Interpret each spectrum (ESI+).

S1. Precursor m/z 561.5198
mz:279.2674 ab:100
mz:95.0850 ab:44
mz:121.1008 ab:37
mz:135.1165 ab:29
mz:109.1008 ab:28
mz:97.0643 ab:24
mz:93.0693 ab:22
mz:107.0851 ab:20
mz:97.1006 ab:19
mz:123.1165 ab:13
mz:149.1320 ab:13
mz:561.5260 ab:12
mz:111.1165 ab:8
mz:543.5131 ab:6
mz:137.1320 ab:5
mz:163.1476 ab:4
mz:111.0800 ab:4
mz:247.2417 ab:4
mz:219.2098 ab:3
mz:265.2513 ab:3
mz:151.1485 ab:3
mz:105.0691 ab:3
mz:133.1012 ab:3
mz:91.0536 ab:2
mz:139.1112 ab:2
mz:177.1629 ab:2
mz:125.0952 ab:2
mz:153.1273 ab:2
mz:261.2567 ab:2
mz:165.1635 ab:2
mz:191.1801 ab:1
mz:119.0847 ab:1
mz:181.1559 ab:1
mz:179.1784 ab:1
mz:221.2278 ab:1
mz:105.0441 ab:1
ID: Ion C37H69O3+, likely [M+H]+ of C37H68O3; structure open. tR 57.9 min.

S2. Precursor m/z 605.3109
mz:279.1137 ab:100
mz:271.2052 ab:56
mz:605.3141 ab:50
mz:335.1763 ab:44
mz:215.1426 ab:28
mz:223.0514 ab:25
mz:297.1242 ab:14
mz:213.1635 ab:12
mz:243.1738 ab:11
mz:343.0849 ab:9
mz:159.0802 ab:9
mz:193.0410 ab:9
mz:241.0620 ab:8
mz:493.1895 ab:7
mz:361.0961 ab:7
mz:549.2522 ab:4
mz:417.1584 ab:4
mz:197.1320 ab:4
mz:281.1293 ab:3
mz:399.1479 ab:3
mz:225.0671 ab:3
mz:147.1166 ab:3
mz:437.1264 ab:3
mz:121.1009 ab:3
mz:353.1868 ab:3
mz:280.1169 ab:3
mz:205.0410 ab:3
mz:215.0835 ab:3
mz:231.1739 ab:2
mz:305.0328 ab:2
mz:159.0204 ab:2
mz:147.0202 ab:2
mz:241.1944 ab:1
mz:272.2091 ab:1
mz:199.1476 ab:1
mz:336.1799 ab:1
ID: Putatively Bis (2,4-di-tert-butylphenyl) pentaerythritol diphosphite (C33H50O6P2, [M+H]+): CC(C)(C)c1ccc(OP2OCC3(CO2)COP(Oc2ccc(C(C)(C)C)cc2C(C)(C)C)OC3)c(C(C)(C)C)c1. tR 58.0 min.

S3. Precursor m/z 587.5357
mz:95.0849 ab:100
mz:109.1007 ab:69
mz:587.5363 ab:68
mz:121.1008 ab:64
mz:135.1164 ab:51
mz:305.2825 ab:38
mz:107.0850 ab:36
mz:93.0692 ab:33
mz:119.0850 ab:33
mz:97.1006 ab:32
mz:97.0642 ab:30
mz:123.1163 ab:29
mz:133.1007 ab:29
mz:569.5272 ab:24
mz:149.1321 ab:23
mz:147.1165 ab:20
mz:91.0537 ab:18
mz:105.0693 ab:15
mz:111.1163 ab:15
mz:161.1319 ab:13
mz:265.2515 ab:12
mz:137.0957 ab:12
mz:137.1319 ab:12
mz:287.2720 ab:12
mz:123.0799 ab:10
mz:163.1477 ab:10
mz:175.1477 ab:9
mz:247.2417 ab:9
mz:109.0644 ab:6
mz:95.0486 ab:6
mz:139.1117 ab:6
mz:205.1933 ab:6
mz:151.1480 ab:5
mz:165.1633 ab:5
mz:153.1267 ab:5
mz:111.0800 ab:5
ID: Best ion formula, uncertain: C39H71O3+. tR 58.2 min.

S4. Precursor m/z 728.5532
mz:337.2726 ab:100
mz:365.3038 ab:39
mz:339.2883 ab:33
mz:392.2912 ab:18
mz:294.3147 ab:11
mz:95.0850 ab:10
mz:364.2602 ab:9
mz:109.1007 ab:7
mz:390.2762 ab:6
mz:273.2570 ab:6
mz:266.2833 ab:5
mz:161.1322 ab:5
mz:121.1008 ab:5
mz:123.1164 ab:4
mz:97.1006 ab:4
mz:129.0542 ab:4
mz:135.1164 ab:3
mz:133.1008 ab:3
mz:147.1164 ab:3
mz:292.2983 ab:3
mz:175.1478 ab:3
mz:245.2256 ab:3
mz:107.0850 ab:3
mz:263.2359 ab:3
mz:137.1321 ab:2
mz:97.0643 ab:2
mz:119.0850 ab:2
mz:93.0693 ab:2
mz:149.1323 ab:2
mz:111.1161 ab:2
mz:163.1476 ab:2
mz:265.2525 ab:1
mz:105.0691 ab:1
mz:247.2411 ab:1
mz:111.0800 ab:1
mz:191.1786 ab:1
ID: Ion C41H79NO7P+, likely [M+H]+ of C41H78NO7P; structure open. Likely class: Glycerophospholipids. tR 59.0 min.

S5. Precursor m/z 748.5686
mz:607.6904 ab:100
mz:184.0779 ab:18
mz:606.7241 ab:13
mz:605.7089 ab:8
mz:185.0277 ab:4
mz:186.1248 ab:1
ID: Unassigned. tR 59.0 min.

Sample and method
Sample origin: Homo sapiens
Instrument: LTQ Orbitrap Velos
Method: lipidomics, positive mode
Time: 7 hours
Material: Calu-3 2B4 cells
Treatment: MERS-CoV delta16 mutant infection
Dataset: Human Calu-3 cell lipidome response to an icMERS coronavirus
